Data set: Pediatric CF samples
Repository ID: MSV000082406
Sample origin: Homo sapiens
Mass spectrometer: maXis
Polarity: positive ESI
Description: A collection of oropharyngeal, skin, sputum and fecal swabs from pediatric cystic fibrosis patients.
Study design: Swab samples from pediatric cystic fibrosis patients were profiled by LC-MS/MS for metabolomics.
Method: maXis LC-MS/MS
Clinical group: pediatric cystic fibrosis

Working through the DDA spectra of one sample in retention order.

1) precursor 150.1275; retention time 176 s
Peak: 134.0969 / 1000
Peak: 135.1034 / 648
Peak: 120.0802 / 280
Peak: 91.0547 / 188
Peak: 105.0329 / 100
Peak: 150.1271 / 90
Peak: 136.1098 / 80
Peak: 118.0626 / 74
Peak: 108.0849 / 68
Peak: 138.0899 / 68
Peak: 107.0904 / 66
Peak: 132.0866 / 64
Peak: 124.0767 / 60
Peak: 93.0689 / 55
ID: The ion is C10H16N+. Likely class: Pyridines and derivatives. Estimated probability 1.00.
Assigned peaks: 91.0547: C7H7+ loss of C3H9N | 93.0689: C7H9+ loss of C3H7N | 120.0802: C8H10N+ loss of C2H6 | 134.0969: C9H12N+ loss of CH4 | 135.1034: C9H13N+• | 150.1271: C10H16N+ precursor

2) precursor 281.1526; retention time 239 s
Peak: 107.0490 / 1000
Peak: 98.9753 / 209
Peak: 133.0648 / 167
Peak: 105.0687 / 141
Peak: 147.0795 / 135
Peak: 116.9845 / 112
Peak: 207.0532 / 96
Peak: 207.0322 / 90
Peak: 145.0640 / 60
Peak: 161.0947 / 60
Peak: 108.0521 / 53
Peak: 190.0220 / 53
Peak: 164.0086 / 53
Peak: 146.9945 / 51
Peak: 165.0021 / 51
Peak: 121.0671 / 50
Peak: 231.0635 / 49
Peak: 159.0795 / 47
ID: The ion is C19H21O2+. Estimated probability 0.99.
Structure candidates, most likely first: 4-[7-(4-hydroxyphenyl)hepta-1,6-dienyl]phenol, Oc1ccc(C=CCCCC=Cc2ccc(O)cc2)cc1 as [M+H]+ 0.07 | 1,7-bis(4-hydroxyphenyl)-(6E)-6-hepten-3-ol, Oc1ccc(C=CCCC(O)CCc2ccc(O)cc2)cc1 as [M+H-H2O]+ 0.05 | none of these 0.88
Assigned peaks: 105.0687: C8H9+ | 107.0490: C7H7O+ | 133.0648: C9H9O+ | 145.0640: C10H9O+ | 147.0795: C10H11O+ | 159.0795: C11H11O+ | 161.0947: C11H13O+

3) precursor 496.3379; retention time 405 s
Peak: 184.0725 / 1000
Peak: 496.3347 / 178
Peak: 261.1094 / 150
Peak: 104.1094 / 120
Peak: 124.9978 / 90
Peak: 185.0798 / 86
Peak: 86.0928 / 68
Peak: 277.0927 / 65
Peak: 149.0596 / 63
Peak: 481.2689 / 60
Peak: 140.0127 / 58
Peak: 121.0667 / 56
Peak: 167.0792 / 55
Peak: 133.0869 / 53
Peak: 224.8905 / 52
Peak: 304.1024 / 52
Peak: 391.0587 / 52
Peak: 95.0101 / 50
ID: The ion is C24H51NO7P+. Likely class: Glycerophospholipids. Estimated probability 1.00.
Assigned peaks: 149.0596: C9H9O2+ | 184.0725: C5H15NO4P+ | 185.0798: C9H13O4+ | 261.1094: C8H22O7P+ | 496.3347: C24H51NO7P+ precursor

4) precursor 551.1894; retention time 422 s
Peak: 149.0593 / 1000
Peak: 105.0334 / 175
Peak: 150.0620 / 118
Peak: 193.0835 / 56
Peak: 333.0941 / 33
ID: Ion C30H31O10+, likely [M+H]+ of C30H30O10; structure open. Likely class: Benzene and substituted derivatives. Estimated probability 0.95.
Structure candidates for C30H30O10 [M+H]+, most likely first: O=C(OCCOCCOC(=O)c1ccccc1C(=O)OCCOCCOC(=O)c1ccccc1)c1ccccc1 (in silico) 0.22 | none of these 0.78
Assigned peaks: 105.0334: C7H5O+ | 149.0593: C9H9O2+

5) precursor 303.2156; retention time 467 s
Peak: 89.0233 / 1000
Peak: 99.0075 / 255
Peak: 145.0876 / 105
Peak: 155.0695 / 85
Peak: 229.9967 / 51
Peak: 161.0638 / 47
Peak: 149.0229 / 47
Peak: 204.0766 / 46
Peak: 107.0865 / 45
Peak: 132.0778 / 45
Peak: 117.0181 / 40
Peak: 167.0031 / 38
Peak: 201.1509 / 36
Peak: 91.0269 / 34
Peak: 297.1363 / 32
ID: Ion C16H31O5+, likely [M+H]+ of C16H30O5; structure open. Estimated probability 0.92.
Structure candidates for C16H30O5 [M+H]+, most likely first: dibutyl 2-butoxybutanedioate, CCCCOC(=O)CC(OCCCC)C(=O)OCCCC 0.42 | bis(2-methylpropyl) 2-(2-methylpropoxy)butanedioate, CC(C)COC(=O)CC(OCC(C)C)C(=O)OCC(C)C 0.03 | none of these 0.55
Assigned peaks: 89.0233: C3H5O3+ | 99.0075: C4H3O3+ | 117.0181: C4H5O4+ | 155.0695: C8H11O3+

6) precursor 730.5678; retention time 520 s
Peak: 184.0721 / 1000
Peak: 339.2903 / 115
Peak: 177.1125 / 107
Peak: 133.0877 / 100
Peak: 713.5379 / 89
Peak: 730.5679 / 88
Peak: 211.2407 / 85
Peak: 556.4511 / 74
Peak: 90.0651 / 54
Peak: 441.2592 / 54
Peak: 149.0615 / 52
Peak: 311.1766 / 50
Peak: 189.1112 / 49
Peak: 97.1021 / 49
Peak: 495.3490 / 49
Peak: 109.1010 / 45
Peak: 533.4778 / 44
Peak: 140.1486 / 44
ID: Level 4: C41H81NO7P+.
Assigned peaks: 109.1010: C8H13+ | 184.0721: C5H15NO4P+ | 189.1112: C9H17O4+ | 211.2407: C15H31+ | 311.1766: C17H28O3P+ | 339.2903: C24H37N+• | 730.5679: C41H81NO7P+ precursor
